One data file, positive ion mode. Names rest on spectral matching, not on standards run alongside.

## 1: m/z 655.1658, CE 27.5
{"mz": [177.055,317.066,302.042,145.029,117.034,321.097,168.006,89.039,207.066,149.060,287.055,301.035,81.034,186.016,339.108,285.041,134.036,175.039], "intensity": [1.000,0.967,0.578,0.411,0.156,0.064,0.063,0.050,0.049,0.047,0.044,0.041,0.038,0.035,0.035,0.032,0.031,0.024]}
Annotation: Ion formula C32H31O15+; adduct and structure open.
Fragment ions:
89.039 = C7H5+
117.034 = C8H5O+
145.029 = C9H5O2+
149.060 = C9H9O2+
177.055 = C10H9O3+
207.066 = C11H11O4+
287.055 = C15H11O6+
301.035 = C15H9O7+
302.042 = C15H10O7+•
317.066 = C16H13O7+
321.097 = C16H17O7+

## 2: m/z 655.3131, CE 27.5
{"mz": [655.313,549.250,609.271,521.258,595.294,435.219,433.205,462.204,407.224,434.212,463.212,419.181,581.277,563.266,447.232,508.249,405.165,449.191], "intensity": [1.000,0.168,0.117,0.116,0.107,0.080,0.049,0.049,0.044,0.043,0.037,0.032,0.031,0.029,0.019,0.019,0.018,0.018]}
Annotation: Likely formula C37H42N4O7 ([M+H]+, ion C37H43N4O7+).
Fragment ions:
405.165 = C20H25N2O7+
419.181 = C21H27N2O7+
433.205 = C30H27NO2+•
434.212 = C30H28NO2+
447.232 = C32H31O2+
449.191 = C34H25O+
462.204 = C26H28N3O5+
508.249 = C33H34NO4+
521.258 = C34H35NO4+•
549.250 = C33H33N4O4+
563.266 = C34H35N4O4+ (C3H8O3 lost)
581.277 = C34H37N4O5+ (C3H6O2 lost)
595.294 = C35H39N4O5+ (C2H4O2 lost)
609.271 = C35H37N4O6+ (C2H6O lost)
655.313 = C37H43N4O7+ precursor

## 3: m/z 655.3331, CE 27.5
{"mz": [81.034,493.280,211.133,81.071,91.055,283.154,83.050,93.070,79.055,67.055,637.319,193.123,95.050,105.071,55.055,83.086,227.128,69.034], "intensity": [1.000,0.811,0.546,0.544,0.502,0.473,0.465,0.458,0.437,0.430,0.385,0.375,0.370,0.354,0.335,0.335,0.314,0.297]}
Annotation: Ion formula probably C33H51O13+.
Fragment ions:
55.055 = C4H7+
67.055 = C5H7+
69.034 = C4H5O+
79.055 = C6H7+
81.034 = C5H5O+
81.071 = C6H9+
83.050 = C5H7O+
83.086 = C6H11+
91.055 = C7H7+
93.070 = C7H9+
95.050 = C6H7O+
105.071 = C8H9+
193.123 = C12H17O2+
211.133 = C12H19O3+
227.128 = C12H19O4+
283.154 = C15H23O5+
493.280 = C27H41O8+

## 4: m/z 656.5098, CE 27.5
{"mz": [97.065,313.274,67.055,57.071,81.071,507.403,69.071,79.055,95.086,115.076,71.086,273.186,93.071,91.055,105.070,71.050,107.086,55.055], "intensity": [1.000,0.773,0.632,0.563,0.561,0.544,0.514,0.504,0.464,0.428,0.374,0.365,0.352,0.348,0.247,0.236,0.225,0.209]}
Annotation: Likely formula C37H66O8 ([M+NH4]+, ion C37H70NO8+). Class: Fatty Acyls.
Ranked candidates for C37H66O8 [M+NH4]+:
CCCCCCCCCCCCCCCC(=O)OCC(O)COC(=O)CC=CCC1C(O)CC(O)C1C=CC(O)CCCCC (0.08)
Bullatalicin, CCCCCCCCCCC(O)C1CCC(C(O)CCC(O)C2CCC(CCCCCCCC(O)CC3=CC(C)OC3=O)O2)O1 (0.04)
not listed (0.88)
Fragment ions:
55.055 = C4H7+
57.071 = C4H9+
67.055 = C5H7+
69.071 = C5H9+
71.050 = C4H7O+
71.086 = C5H11+
79.055 = C6H7+
81.071 = C6H9+
91.055 = C7H7+
93.071 = C7H9+
95.086 = C7H11+
97.065 = C6H9O+
105.070 = C8H9+
107.086 = C8H11+
115.076 = C6H11O2+
273.186 = C18H25O2+
313.274 = C19H37O3+

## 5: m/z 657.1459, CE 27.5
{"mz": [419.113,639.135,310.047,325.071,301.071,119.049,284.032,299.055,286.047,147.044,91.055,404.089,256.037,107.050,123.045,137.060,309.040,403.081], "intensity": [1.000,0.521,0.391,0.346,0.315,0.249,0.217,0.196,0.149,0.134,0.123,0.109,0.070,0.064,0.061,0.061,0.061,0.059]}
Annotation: Ion formula probably C31H29O16+.
Fragment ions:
91.055 = C7H7+
107.050 = C7H7O+
119.049 = C8H7O+
123.045 = C7H7O2+
137.060 = C8H9O2+
147.044 = C9H7O2+
284.032 = C15H8O6+•
286.047 = C15H10O6+•
299.055 = C16H11O6+
301.071 = C16H13O6+
309.040 = C17H9O6+
310.047 = C17H10O6+•
325.071 = C18H13O6+
403.081 = C23H15O7+
404.089 = C23H16O7+•
419.113 = C24H19O7+
639.135 = C31H27O15+ (H2O lost)

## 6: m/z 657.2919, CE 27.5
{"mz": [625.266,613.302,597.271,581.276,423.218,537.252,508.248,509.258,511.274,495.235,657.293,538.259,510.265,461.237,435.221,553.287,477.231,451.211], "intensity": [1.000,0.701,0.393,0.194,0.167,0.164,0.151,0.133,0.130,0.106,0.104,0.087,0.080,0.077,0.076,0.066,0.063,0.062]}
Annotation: Likely formula C36H40N4O8 ([M+H]+, ion C36H41N4O8+).
Fragment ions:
508.248 = C33H34NO4+
509.258 = C33H35NO4+•
510.265 = C33H36NO4+
511.274 = C33H37NO4+•
538.259 = C34H36NO5+
581.276 = C34H37N4O5+ (C2H4O3 lost)
597.271 = C34H37N4O6+ (C2H4O2 lost)
613.302 = C35H41N4O6+ (CO2 lost)
625.266 = C35H37N4O7+ (CH4O lost)
657.293 = C36H41N4O8+ precursor

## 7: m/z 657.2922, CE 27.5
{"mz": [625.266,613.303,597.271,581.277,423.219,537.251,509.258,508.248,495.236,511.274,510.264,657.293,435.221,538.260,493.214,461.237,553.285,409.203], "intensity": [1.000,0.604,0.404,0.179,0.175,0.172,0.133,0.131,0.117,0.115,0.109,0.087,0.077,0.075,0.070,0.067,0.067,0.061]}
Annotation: Likely formula C36H40N4O8 ([M+H]+, ion C36H41N4O8+).
Fragment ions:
423.219 = C27H27N4O+
493.214 = C31H29N2O4+
495.236 = C27H33N3O6+•
508.248 = C33H34NO4+
509.258 = C33H35NO4+•
510.264 = C33H36NO4+
511.274 = C33H37NO4+•
538.260 = C34H36NO5+
581.277 = C34H37N4O5+ (C2H4O3 lost)
597.271 = C34H37N4O6+ (C2H4O2 lost)
613.303 = C35H41N4O6+ (CO2 lost)
625.266 = C35H37N4O7+ (CH4O lost)
657.293 = C36H41N4O8+ precursor

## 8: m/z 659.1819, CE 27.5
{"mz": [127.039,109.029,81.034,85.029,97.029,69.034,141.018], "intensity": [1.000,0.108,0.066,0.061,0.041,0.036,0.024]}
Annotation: Ion formula C28H35O18+; adduct and structure open.
Fragment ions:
81.034 = C5H5O+
85.029 = C4H5O2+
97.029 = C5H5O2+
109.029 = C6H5O2+
127.039 = C6H7O3+

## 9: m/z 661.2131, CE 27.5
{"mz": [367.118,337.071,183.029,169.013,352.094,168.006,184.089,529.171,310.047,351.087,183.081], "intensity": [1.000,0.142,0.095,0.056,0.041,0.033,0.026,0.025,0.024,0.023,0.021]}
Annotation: Ion formula probably C32H37O15+.
Fragment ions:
169.013 = C7H5O5+
183.029 = C8H7O5+
337.071 = C19H13O6+
367.118 = C21H19O6+

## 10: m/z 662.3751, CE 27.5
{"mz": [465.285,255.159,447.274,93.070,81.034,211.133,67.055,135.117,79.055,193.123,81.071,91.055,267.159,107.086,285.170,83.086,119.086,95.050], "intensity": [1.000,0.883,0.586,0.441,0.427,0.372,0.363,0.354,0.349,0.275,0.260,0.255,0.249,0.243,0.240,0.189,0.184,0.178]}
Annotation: Likely formula C32H52O13 ([M+NH4]+, ion C32H56NO13+).
Fragment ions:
67.055 = C5H7+
79.055 = C6H7+
81.034 = C5H5O+
81.071 = C6H9+
83.086 = C6H11+
91.055 = C7H7+
93.070 = C7H9+
95.050 = C6H7O+
107.086 = C8H11+
119.086 = C9H11+
135.117 = C10H15+
193.123 = C12H17O2+
211.133 = C12H19O3+
255.159 = C14H23O4+
267.159 = C15H23O4+
285.170 = C15H25O5+
465.285 = C26H41O7+

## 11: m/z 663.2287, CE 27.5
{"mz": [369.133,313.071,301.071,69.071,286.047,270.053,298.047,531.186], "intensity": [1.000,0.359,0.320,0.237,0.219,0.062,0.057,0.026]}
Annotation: Likely formula C32H38O15 ([M+H]+, ion C32H39O15+).
Fragment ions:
69.071 = C5H9+
286.047 = C15H10O6+•
301.071 = C16H13O6+
313.071 = C17H13O6+
369.133 = C21H21O6+

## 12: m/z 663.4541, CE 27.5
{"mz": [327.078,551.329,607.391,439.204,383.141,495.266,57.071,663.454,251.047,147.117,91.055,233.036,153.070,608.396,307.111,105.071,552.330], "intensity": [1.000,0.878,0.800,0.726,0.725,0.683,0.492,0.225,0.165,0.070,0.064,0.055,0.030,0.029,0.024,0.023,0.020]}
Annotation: Formula C42H63O4P, ion [M+H]+. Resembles Tris(2,4-di-tert-butylphenyl)phosphate (c1(OP(=O)(Oc2ccc(C(C)(C)C)cc2C(C)(C)C)Oc2ccc(C(C)(C)C)cc2C(C)(C)C)ccc(C(C)(C)C)cc1C(C)(C)C) but not peak for peak; possibly an isomer.
Fragment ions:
327.078 = C18H16O4P+
383.141 = C22H24O4P+
439.204 = C26H32O4P+
495.266 = C30H40O4P+
551.329 = C34H48O4P+
607.391 = C38H56O4P+ (C4H8 lost)
663.454 = C42H64O4P+ precursor
